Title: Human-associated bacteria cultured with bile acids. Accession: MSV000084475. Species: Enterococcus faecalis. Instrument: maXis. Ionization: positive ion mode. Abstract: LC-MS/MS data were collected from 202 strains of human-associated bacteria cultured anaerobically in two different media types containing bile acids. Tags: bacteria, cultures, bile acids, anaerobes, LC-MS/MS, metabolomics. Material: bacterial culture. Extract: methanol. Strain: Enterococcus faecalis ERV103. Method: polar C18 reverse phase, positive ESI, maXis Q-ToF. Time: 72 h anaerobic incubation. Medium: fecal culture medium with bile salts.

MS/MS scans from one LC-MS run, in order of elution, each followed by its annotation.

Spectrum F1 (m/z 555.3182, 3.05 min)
strong (>30%): 86.097 [C5H12N+] 120.081 [C8H10N+] 233.166 [C14H21N2O+] 261.159
medium (5-30%): 121.085 136.076 [C8H10NO+] 155.121 182.081 [C9H12NO3+] 183.148 199.180 [C11H23N2O+] 227.172 229.159 234.168 262.166 [C12H24NO5+] 295.168 [C15H23N2O4+] 326.243
weak (<5%): 87.097 195.101 196.138 203.124 213.162 245.129 [C14H17N2O2+] 251.148 296.174 307.181 323.171 329.152 [C18H21N2O4+] 351.185
Assignment: Ion C30H43N4O6+, likely [M+H]+ of C30H42N4O6; structure open. Likely class: Polypeptides.
Chance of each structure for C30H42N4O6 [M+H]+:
  0.07 CC(C)CC(NC(=O)C(N)Cc1ccccc1)C(=O)NC(CC(C)C)C(=O)NC(Cc1ccc(O)cc1)C(=O)O (in silico)
  0.04 CCC(C)C(NC(=O)C(N)Cc1ccccc1)C(=O)NC(CC(C)C)C(=O)NC(Cc1ccc(O)cc1)C(=O)O (in silico)
  0.89 not listed

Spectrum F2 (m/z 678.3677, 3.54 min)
strong (>30%): 171.150 [C9H19N2O+] 199.146 [C10H19N2O2+] 249.128 360.193 584.304
medium (5-30%): 86.096 [C5H12N+] 133.034 [C8H4FN+•] 150.061 [C8H7FN2+•] 155.122 173.127 226.120 227.102 263.137 298.212 302.165 [C20H20N3+] 326.174 342.182 343.187 357.144 [C23H18FN2O+] 395.255 [C22H31N6O+] 427.267 455.262 455.752 475.221 476.229 [C30H27FN5+] 495.264 585.307 653.359 [C36H44FN9O2+•]
Assignment: Best formula C38H44FN9O2 as [M+H]+; not identified further.

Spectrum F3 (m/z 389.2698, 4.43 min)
strong (>30%): 119.088 123.081 [C8H11O+] 133.101 [C10H13+] 143.086 [C11H11+] 145.105 159.119 193.124 [C12H17O2+] 199.149 [C15H19+] 209.133 [C16H17+] 225.164 [C17H21+] 243.141 [C16H19O2+] 245.154 [C16H21O2+] 253.161 317.230 [C24H29+ (loss of H8O4)] 335.237 [C24H31O+ (loss of 3 H2O)] 353.250 [C24H33O2+ (loss of 2 H2O)] 354.253 371.261 [C24H35O3+ (loss of H2O)]
medium (5-30%): 107.087 [C8H11+] 155.084 157.100 175.113 [C12H15O+] 211.147 227.141 235.148 242.165 325.254 [C23H33O+ (loss of CH2O2 + H2O)] 372.261
Assignment: Composition C24H37O4+; not identified further. Likely class: Steroids and steroid derivatives.

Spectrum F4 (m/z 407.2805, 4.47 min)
strong (>30%): 199.147 213.164 [C16H21+] 243.141 307.245 [C23H31+] 353.250 [C24H33O2+ (loss of 3 H2O)]
medium (5-30%): 93.070 [C7H9+] 95.085 [C7H11+] 105.069 107.086 [C8H11+] 131.086 [C10H11+] 133.101 143.086 [C11H11+] 145.101 [C11H13+] 147.117 [C11H15+] 157.102 [C12H13+] 159.117 [C12H15+] 163.113 [C11H15O+] 171.117 [C13H15+] 197.132 [C15H17+] 211.152 225.165 244.141 245.152 271.174 308.246 317.225 335.238 [C24H31O+ (loss of H8O4)] 371.264
Assignment: Putatively 3-alpha-7-beta-12-keto (C24H38O5, [M+H]+): C1(O)CC2CC(O)CCC2(C)C2CC(=O)C3(C)C(C(C)CCC(=O)O)CCC3C12. Belongs to Steroids and steroid derivatives.

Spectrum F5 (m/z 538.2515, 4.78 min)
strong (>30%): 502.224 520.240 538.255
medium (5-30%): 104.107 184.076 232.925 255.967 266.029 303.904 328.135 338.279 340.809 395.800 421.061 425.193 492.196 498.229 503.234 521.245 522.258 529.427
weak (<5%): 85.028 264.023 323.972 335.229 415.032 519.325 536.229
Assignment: No annotation.

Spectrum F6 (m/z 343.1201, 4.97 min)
strong (>30%): 282.092 [C17H14O4+•] 313.073 [C17H13O6+ (loss of C2H6)] 327.093
medium (5-30%): 105.068 110.071 116.073 150.034 155.074 175.046 202.866 224.855 240.137 241.067 251.151 254.099 255.106 267.068 [C16H11O4+ (loss of C3H8O2)] 270.092 297.076 [C17H13O5+ (loss of C2H6O)] 298.083 299.088 300.106 305.917 309.074 312.096 314.070 315.077 343.124
Assignment: Ion C19H19O6+, likely [M+H]+ of C19H18O6; structure open. Likely class: Flavonoids.

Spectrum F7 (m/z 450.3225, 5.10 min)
strong (>30%): 107.086 [C8H11+] 135.118 [C10H15+] 161.133 [C12H17+] 201.165 [C15H21+] 215.181 [C16H23+] 321.259 [C24H33+] 339.269 [C24H35O+] 414.300 [C26H40NO3+ (loss of 2 H2O)] 415.305
medium (5-30%): 76.040 [C2H6NO2+] 121.101 [C9H13+] 123.118 [C9H15+] 145.102 [C11H13+] 147.118 [C11H15+] 149.135 158.083 [C7H12NO3+] 159.117 [C12H15+] 187.150 [C14H19+] 189.164 [C14H21+] 199.151 [C15H19+] 211.149 [C16H19+] 213.165 [C16H21+] 225.165 [C17H21+] 227.181 [C17H23+] 229.159 [C16H21O+] 239.177 243.176 [C17H23O+] 340.271
Assignment: [M+H]+ of C26H43NO5: Glycoursodeoxycholic acid, CC(CCC(=O)NCC(=O)O)C1CCC2C3C(O)CC4CC(O)CCC4(C)C3CCC12C, or an isomer much like it. Likely class: Steroids and steroid derivatives.
Chance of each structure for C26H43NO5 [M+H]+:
  0.30 glycodeoxycholic acid, CC(CCC(=O)NCC(=O)O)C1CCC2C3CCC4CC(O)CCC4(C)C3CC(O)C12C
  0.11 Glycoursodeoxycholic acid, CC(CCC(=O)NCC(=O)O)C1CCC2C3C(O)CC4CC(O)CCC4(C)C3CCC12C
  0.59 not listed

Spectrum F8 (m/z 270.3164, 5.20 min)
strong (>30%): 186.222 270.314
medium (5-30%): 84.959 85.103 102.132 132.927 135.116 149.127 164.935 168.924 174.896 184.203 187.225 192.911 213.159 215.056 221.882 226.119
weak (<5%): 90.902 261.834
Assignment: Unassigned.

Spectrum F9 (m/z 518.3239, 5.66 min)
strong (>30%): 104.108 [C5H14NO+] 184.075 [C5H15NO4P+]
medium (5-30%): 86.097 [C5H12N+] 87.008 [C3H3O3+] 105.094 121.101 [C9H13+] 125.003 128.956 219.909 251.184 260.932 266.078 294.877 299.062 328.870 369.996 501.315 518.324 [C26H49NO7P+ precursor]
weak (<5%): 110.065 147.120 174.939 175.034 320.996 377.786 404.915 458.812 471.207 486.291
Assignment: LPC 18:3, C26H48NO7P, [M+H]+; lysophosphatidylcholine by its class-specific fragments. The chain is known only by its carbons and double bonds.

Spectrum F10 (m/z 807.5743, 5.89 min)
strong (>30%): 415.282 [C24H40NaO4+]
medium (5-30%): 416.286 417.289 433.291 434.298
weak (<5%): 90.977 262.916 302.916 303.058 314.935 357.137 357.279 382.839 398.889 413.266 414.008 414.955 429.090 433.233 437.276 451.182 494.863 496.999 524.973 541.215 557.228 659.168 768.668
Assignment: Composition C48H80NaO8+; not identified further. Likely class: Steroids and steroid derivatives.

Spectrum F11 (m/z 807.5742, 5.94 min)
strong (>30%): 415.283 [C24H40NaO4+]
medium (5-30%): 416.287 433.294
weak (<5%): 357.280 417.290 434.297
Assignment: Composition C48H80NaO8+; not identified further. Likely class: Steroids and steroid derivatives.

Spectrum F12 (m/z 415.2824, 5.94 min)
strong (>30%): 415.284 [C24H40NaO4+ precursor]
medium (5-30%): 109.102 [C8H13+] 121.103 [C9H13+] 135.119 147.119 215.181 [C16H23+] 221.153 [C12H22NaO2+] 357.279 358.281
weak (<5%): 93.070 [C7H9+] 95.087 [C7H11+] 107.088 119.085 [C9H11+] 133.102 [C10H13+] 149.133 [C11H17+] 161.131 163.149 [C12H19+] 175.151 181.123 [C11H17O2+] 189.165 [C14H21+] 211.148 229.196 [C17H25+] 235.172 [C15H23O2+] 247.169 275.203 [C18H27O2+] 321.260 [C24H33+ (loss of H7NaO4)] 339.270 413.235
Assignment: Composition C24H40NaO4+; not identified further. Likely class: Steroids and steroid derivatives.

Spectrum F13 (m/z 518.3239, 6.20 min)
strong (>30%): 104.108 [C5H14NO+] 146.982 [C2H5NaO4P+] 184.074 459.249 [C21H41NaO7P+ (loss of C3H9N)]
medium (5-30%): 86.097 [C5H12N+] 125.000 313.273 [C19H37O3+] 314.282 460.254 518.326 [C24H50NNaO7P+ precursor]
weak (<5%): 81.070 [C6H9+] 87.100 128.955 163.012 163.150 166.062 221.021 258.110 337.275 338.283 394.293 395.237 437.263 441.239 461.253 494.776 502.299 502.328
Assignment: Composition C24H50NNaO7P+; not identified further. Likely class: Glycerophospholipids.
